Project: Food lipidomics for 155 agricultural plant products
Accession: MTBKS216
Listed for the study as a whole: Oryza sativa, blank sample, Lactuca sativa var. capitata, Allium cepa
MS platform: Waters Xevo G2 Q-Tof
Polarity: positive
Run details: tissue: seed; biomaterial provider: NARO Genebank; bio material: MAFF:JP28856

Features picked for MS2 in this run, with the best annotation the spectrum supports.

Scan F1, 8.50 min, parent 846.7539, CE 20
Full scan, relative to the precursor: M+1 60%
239.238:5 [C16H31O+]  243.206:4  261.221:16 [C18H29O+]  551.504:41 [C35H67O4+]  552.506:15  573.487:100 [C37H65O4+]  574.490:36  575.499:8  829.731:4  846.756:14 [C53H100NO6+ precursor]
What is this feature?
Lipid: TG 50:3 (C53H96O6, [M+NH4]+).

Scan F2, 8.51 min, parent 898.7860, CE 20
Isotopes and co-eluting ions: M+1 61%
263.236:6 [C18H31O+]  265.251:4  599.503:56 [C39H67O4+]  600.507:25  601.518:100 [C39H69O4+]  602.522:41  603.527:11  881.758:14 [C57H101O6+ (loss of NH3)]  882.763:9 [C56H100NO6+ (loss of CH4)]  898.786:27 [C57H104NO6+ precursor]
What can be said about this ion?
triacylglycerol; TG 54:5; C57H100O6; [M+NH4]+. Only the total of carbons and double bonds is known.

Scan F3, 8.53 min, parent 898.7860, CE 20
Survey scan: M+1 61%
263.236:7 [C18H31O+]  265.252:4  599.503:59 [C39H67O4+]  600.505:25  601.518:100 [C39H69O4+]  602.521:41  603.528:12  881.758:13 [C57H101O6+ (loss of NH3)]  882.762:9 [C56H100NO6+ (loss of CH4)]  898.784:27 [C57H104NO6+ precursor]
Best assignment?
Level 3: TG 54:5 | C57H100O6 | [M+NH4]+.

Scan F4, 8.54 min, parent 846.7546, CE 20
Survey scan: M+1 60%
145.097:11  239.235:10  261.223:14 [C18H29O+]  318.246:7 [C20H32NO2+]  551.505:43 [C35H67O4+]  552.511:23  573.485:100 [C37H65O4+]  574.494:41  575.501:11 [C37H67O4+]  846.756:13 [C53H100NO6+ precursor]
Identity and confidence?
Lipid: TG 50:3 (C53H96O6, [M+NH4]+).

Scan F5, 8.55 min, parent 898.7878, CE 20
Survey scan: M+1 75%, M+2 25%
263.236:7 [C18H31O+]  265.252:4 [C18H33O+]  599.503:64 [C39H67O4+]  600.507:28  601.519:100 [C39H69O4+]  602.522:42  603.529:15  881.758:14 [C57H101O6+ (loss of NH3)]  882.764:9  898.786:28 [C57H104NO6+ precursor]
Annotation?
triacylglycerol; TG 54:5; C57H100O6; [M+NH4]+.

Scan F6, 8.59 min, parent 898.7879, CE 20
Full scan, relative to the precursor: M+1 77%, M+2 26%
263.237:7 [C18H31O+]  599.504:86 [C39H67O4+]  600.507:37  601.518:100 [C39H69O4+]  602.522:41  603.532:27 [C39H71O4+]  604.537:9  881.759:16 [C57H101O6+ (loss of NH3)]  882.763:11 [C56H100NO6+ (loss of CH4)]  898.786:33 [C57H104NO6+ precursor]
What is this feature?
triacylglycerol; TG 54:5; C57H100O6; [M+NH4]+.

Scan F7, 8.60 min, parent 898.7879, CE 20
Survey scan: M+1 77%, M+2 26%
261.220:7 [C18H29O+]  599.502:99 [C39H67O4+]  600.505:42  601.518:100 [C39H69O4+]  602.521:40  603.532:36 [C39H71O4+]  604.537:13  881.759:18 [C57H101O6+ (loss of NH3)]  882.762:12 [C56H100NO6+ (loss of CH4)]  898.785:39 [C57H104NO6+ precursor]
Best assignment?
Level 3: TG 54:5 | C57H100O6 | [M+NH4]+. Only the total of carbons and double bonds is known.

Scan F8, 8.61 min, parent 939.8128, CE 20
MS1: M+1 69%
134.101:62  331.252:96  596.505:100 [C39H66NO3+]  601.519:49  881.795:57 [C58H105O5+ (loss of CH2N2O)]  885.322:49  922.597:57
Identity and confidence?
Ion formula C59H107N2O6+; adduct and structure open. Another ion of the same compound would help confirm this. Estimated probability 0.96.

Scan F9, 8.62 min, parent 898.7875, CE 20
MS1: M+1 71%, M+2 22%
261.220:11 [C18H29O+]  599.502:100 [C39H67O4+]  600.506:42  601.518:86 [C39H69O4+]  602.522:34  603.533:47 [C39H71O4+]  604.537:18  881.759:18 [C57H101O6+ (loss of NH3)]  882.761:13 [C56H100NO6+ (loss of CH4)]  898.784:41 [C57H104NO6+ precursor]
Best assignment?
Lipid: TG 54:5 (C57H100O6, [M+NH4]+).

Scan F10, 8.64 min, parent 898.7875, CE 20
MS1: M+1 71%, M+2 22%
597.488:25 [C39H65O4+]  599.505:100 [C39H67O4+]  600.508:43  601.519:86 [C39H69O4+]  602.523:33  603.535:66 [C39H71O4+]  604.540:26  881.760:21 [C57H101O6+ (loss of NH3)]  882.766:15  898.788:47 [C57H104NO6+ precursor]
Identity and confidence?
Level 3: TG 54:5 | C57H100O6 | [M+NH4]+.

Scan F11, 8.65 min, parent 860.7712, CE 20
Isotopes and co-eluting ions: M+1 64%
561.486:58 [C36H65O4+]  563.508:69 [C36H67O4+]  564.511:33  575.504:60 [C37H67O4+]  577.514:28  587.504:100 [C38H67O4+]  588.506:39  601.519:27 [C39H69O4+]  603.539:31 [C39H71O4+]  860.772:35 [C54H102NO6+ precursor]
What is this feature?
Ion formula C54H102NO6+; adduct and structure open. Likely class: Glycerolipids. Estimated probability 1.00.

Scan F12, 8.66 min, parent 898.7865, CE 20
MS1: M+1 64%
597.487:64 [C39H65O4+]  598.489:29  599.502:91 [C39H67O4+]  600.506:39  601.518:96 [C39H69O4+]  602.522:40  603.533:100 [C39H71O4+]  604.538:41  881.760:29 [C57H101O6+ (loss of NH3)]  898.785:62 [C57H104NO6+ precursor]
Identity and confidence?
Lipid: TG 54:5 (C57H100O6, [M+NH4]+).

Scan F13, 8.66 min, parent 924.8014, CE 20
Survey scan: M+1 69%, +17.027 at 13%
597.488:55 [C39H65O4+]  598.494:22  599.501:46 [C39H67O4+]  627.534:100 [C41H71O4+]  628.536:53 [C40H70NO4+]  629.548:63 [C41H73O4+]  630.553:28  907.764:20  908.772:25 [C58H102NO6+ (loss of CH4)]  924.800:69 [C59H106NO6+ precursor]
What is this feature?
Ion formula C59H106NO6+; adduct and structure open. Likely class: Glycerolipids. Estimated probability 1.00.

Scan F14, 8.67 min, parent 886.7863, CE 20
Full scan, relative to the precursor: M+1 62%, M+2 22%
587.503:100 [C38H67O4+]  588.506:42  589.519:98 [C38H69O4+]  590.522:37  591.527:8  601.518:74 [C39H69O4+]  602.521:24  603.524:17  870.763:8 [C55H100NO6+ (loss of CH4)]  886.786:42 [C56H104NO6+ precursor]
Best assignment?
Lipid: TG 53:4 (C56H100O6, [M+NH4]+).

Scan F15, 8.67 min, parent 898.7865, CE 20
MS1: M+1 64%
597.487:79 [C39H65O4+]  598.491:33  599.503:56 [C39H67O4+]  600.507:23  601.519:84 [C39H69O4+]  602.523:36  603.535:100 [C39H71O4+]  604.538:43  881.760:28 [C57H101O6+ (loss of NH3)]  898.786:59 [C57H104NO6+ precursor]
Which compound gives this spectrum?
triacylglycerol; TG 54:5; C57H100O6; [M+NH4]+. Only the total of carbons and double bonds is known.

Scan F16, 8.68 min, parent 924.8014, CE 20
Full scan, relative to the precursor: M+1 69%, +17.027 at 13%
597.488:76 [C39H65O4+]  598.487:34 [C38H64NO4+]  599.501:42 [C39H67O4+]  627.534:100 [C41H71O4+]  628.537:49  629.550:87 [C41H73O4+]  630.552:36  907.773:32 [C59H103O6+ (loss of NH3)]  908.772:25 [C58H102NO6+ (loss of CH4)]  924.803:68 [C59H106NO6+ precursor]
Annotation?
Ion formula C59H106NO6+; adduct and structure open. Likely class: Glycerolipids. Estimated probability 1.00.

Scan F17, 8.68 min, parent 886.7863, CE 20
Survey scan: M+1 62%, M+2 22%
587.501:77 [C38H67O4+]  588.505:36  589.518:100 [C38H69O4+]  590.524:38  599.502:17 [C39H67O4+]  601.519:59 [C39H69O4+]  602.522:25  603.529:13  869.765:12 [C56H101O6+ (loss of NH3)]  886.784:38 [C56H104NO6+ precursor]
Best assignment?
triacylglycerol; TG 53:4; C56H100O6; [M+NH4]+.

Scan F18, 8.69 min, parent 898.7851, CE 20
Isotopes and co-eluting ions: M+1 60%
261.221:21 [C18H29O+]  597.487:92 [C39H65O4+]  598.489:41  599.502:35 [C39H67O4+]  601.518:88 [C39H69O4+]  602.523:38  603.533:100 [C39H71O4+]  604.536:44  881.757:28 [C57H101O6+ (loss of NH3)]  898.785:58 [C57H104NO6+ precursor]
Best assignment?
Ion formula C57H104NO6+; adduct and structure open. Likely class: Glycerolipids. Estimated probability 0.99.

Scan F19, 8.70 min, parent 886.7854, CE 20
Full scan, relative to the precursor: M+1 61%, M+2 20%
587.503:49 [C38H67O4+]  588.506:22  589.518:100 [C38H69O4+]  590.520:41  599.505:33 [C39H67O4+]  600.508:16  601.518:39 [C39H69O4+]  602.525:15  869.761:15 [C56H101O6+ (loss of NH3)]  886.787:38 [C56H104NO6+ precursor]
What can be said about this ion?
Ion formula C56H104NO6+; adduct and structure open. Likely class: Glycerolipids. Estimated probability 1.00.

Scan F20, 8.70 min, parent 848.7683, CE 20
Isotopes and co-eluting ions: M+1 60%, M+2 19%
263.229:6  549.488:30 [C35H65O4+]  550.494:13  551.502:37 [C35H67O4+]  552.505:14  575.503:100 [C37H67O4+]  576.506:44  577.518:20 [C37H69O4+]  603.533:11 [C39H71O4+]  848.770:15 [C53H102NO6+ precursor]
Best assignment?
Lipid: TG 50:2 (C53H98O6, [M+NH4]+).

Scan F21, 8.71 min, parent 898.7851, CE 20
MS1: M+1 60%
261.220:20 [C18H29O+]  597.488:87 [C39H65O4+]  598.491:40  599.501:28 [C39H67O4+]  601.518:84 [C39H69O4+]  602.522:36  603.534:100 [C39H71O4+]  604.538:38  881.760:29 [C57H101O6+ (loss of NH3)]  898.785:60 [C57H104NO6+ precursor]
Which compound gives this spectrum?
Level 3: TG 54:5 | C57H100O6 | [M+NH4]+.

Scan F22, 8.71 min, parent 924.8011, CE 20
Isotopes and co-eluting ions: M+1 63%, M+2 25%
597.486:95 [C39H65O4+]  598.492:38  599.499:20  627.533:95 [C41H71O4+]  628.539:45  629.549:100 [C41H73O4+]  630.556:41  907.775:36 [C59H103O6+ (loss of NH3)]  908.782:25  924.801:83 [C59H106NO6+ precursor]
Which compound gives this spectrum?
Lipid: TG 56:6 (C59H102O6, [M+NH4]+).

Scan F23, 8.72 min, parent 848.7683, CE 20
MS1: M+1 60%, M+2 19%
263.236:5 [C18H31O+]  549.487:13 [C35H65O4+]  550.491:4  551.502:40 [C35H67O4+]  552.506:15  575.503:100 [C37H67O4+]  576.506:41  577.512:13  603.531:4 [C39H71O4+]  848.771:14 [C53H102NO6+ precursor]
Annotation?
triacylglycerol; TG 50:2; C53H98O6; [M+NH4]+.

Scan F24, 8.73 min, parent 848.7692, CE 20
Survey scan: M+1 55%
109.101:3  239.236:5 [C16H31O+]  263.237:5 [C18H31O+]  549.486:8 [C35H65O4+]  551.501:38 [C35H67O4+]  552.506:15  575.502:100 [C37H67O4+]  576.505:42  577.510:11  848.765:13 [C53H102NO6+ precursor]
What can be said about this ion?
Lipid: TG 50:2 (C53H98O6, [M+NH4]+).

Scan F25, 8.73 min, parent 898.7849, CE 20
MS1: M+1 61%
597.487:99 [C39H65O4+]  598.489:42  599.501:33 [C39H67O4+]  601.517:98 [C39H69O4+]  602.521:45  603.531:100 [C39H71O4+]  604.536:40  881.757:32 [C57H101O6+ (loss of NH3)]  882.767:22  898.784:69 [C57H104NO6+ precursor]
What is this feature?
Ion formula C57H104NO6+; adduct and structure open. Likely class: Glycerolipids. Estimated probability 0.99.

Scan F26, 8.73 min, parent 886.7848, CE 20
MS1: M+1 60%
587.502:25 [C38H67O4+]  589.518:100 [C38H69O4+]  590.523:42  591.531:19  599.501:55 [C39H67O4+]  600.507:26  601.513:17  869.757:15 [C56H101O6+ (loss of NH3)]  870.762:10 [C55H100NO6+ (loss of CH4)]  886.788:35 [C56H104NO6+ precursor]
Annotation?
Level 3: TG 53:4 | C56H100O6 | [M+NH4]+.

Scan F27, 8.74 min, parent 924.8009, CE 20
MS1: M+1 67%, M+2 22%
261.218:21  597.487:100 [C39H65O4+]  598.489:38  627.535:94 [C41H71O4+]  628.534:44 [C40H70NO4+]  629.551:95 [C41H73O4+]  630.558:40  907.771:25 [C59H103O6+ (loss of NH3)]  908.776:25 [C58H102NO6+ (loss of CH4)]  924.795:82 [C59H106NO6+ precursor]
Identity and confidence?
Ion formula C59H106NO6+; adduct and structure open. Likely class: Glycerolipids. Estimated probability 1.00.

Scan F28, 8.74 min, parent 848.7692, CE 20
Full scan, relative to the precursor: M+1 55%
109.101:3  239.236:4  263.237:5 [C18H31O+]  549.490:3  551.502:38 [C35H67O4+]  552.506:14  575.503:100 [C37H67O4+]  576.506:39  577.512:9  848.770:13 [C53H102NO6+ precursor]
Which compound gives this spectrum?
[M+NH4]+ of TG 50:2, C53H98O6 (rule-based lipid annotation).

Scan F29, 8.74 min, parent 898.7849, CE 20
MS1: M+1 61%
597.489:94 [C39H65O4+]  598.489:39 [C38H64NO4+]  599.504:44 [C39H67O4+]  601.519:99 [C39H69O4+]  602.522:47  603.534:100 [C39H71O4+]  604.532:40 [C38H70NO4+]  881.764:26 [C57H101O6+ (loss of NH3)]  882.770:25  898.790:53 [C57H104NO6+ precursor]
Annotation?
Ion formula C57H104NO6+; adduct and structure open. Likely class: Glycerolipids. Estimated probability 0.99.

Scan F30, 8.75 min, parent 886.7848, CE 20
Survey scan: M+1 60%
587.501:22 [C38H67O4+]  588.503:9  589.519:100 [C38H69O4+]  590.525:43  591.532:24 [C38H71O4+]  599.503:60 [C39H67O4+]  600.506:24  601.508:9  869.761:15 [C56H101O6+ (loss of NH3)]  886.786:33 [C56H104NO6+ precursor]
Identity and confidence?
[M+NH4]+ of TG 53:4, C56H100O6 (rule-based lipid annotation).

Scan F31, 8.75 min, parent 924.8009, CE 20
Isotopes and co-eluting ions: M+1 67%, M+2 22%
261.222:15 [C18H29O+]  597.490:64 [C39H65O4+]  598.491:21  627.538:58 [C41H71O4+]  628.538:19  629.549:100 [C41H73O4+]  630.556:31  907.778:21 [C59H103O6+ (loss of NH3)]  908.770:20 [C58H102NO6+ (loss of CH4)]  924.805:55 [C59H106NO6+ precursor]
Annotation?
Level 3: TG 56:6 | C59H102O6 | [M+NH4]+.

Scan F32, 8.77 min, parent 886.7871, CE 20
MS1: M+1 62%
587.492:17  587.517:11  589.518:100 [C38H69O4+]  590.521:45  591.534:32 [C38H71O4+]  599.504:63 [C39H67O4+]  600.502:27 [C38H66NO4+]  869.766:18 [C56H101O6+ (loss of NH3)]  870.755:10 [C55H100NO6+ (loss of CH4)]  886.785:36 [C56H104NO6+ precursor]
What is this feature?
Ion formula C56H104NO6+; adduct and structure open. Likely class: Glycerolipids. Estimated probability 1.00.

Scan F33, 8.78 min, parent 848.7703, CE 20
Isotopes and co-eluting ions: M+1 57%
109.101:3  239.236:4 [C16H31O+]  263.236:5 [C18H31O+]  551.502:39 [C35H67O4+]  552.505:15  575.502:100 [C37H67O4+]  576.506:40  577.510:8  848.770:13 [C53H102NO6+ precursor]
What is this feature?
[M+NH4]+ of TG 50:2, C53H98O6 (rule-based lipid annotation).

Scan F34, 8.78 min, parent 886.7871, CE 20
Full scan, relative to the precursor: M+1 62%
587.504:34 [C38H67O4+]  589.516:100 [C38H69O4+]  590.523:50  591.536:44 [C38H71O4+]  592.546:14  599.500:86 [C39H67O4+]  600.504:41  869.760:17 [C56H101O6+ (loss of NH3)]  870.764:20  886.795:40 [C56H104NO6+ precursor]
Annotation?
Ion formula C56H104NO6+; adduct and structure open. Likely class: Glycerolipids. Estimated probability 1.00.

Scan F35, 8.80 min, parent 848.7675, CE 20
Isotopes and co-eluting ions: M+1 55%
109.101:3  239.237:4 [C16H31O+]  263.236:6 [C18H31O+]  313.273:3  551.501:39 [C35H67O4+]  552.506:16  575.502:100 [C37H67O4+]  576.506:41  577.508:8  848.768:13 [C53H102NO6+ precursor]
Best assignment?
triacylglycerol; TG 50:2; C53H98O6; [M+NH4]+.

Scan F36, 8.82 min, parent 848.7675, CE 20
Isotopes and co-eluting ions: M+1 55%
239.237:4  263.235:6 [C18H31O+]  551.502:39 [C35H67O4+]  552.505:17  575.502:100 [C37H67O4+]  576.504:44  577.509:8  848.766:14 [C53H102NO6+ precursor]
Annotation?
Ion formula C53H102NO6+; adduct and structure open. Likely class: Glycerolipids. Estimated probability 0.99.

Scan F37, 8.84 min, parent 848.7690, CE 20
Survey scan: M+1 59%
239.234:5  263.236:6 [C18H31O+]  551.503:39 [C35H67O4+]  552.505:16  575.502:100 [C37H67O4+]  576.504:49  577.510:7  848.767:16 [C53H102NO6+ precursor]
Annotation?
Ion formula C53H102NO6+; adduct and structure open. Likely class: Glycerolipids. Estimated probability 0.99.

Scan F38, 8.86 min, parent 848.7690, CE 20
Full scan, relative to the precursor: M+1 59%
109.101:3  551.501:36 [C35H67O4+]  552.508:15  575.503:100 [C37H67O4+]  576.507:39  577.511:7  578.472:4  848.775:11 [C53H102NO6+ precursor]
Which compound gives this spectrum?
triacylglycerol; TG 50:2; C53H98O6; [M+NH4]+.
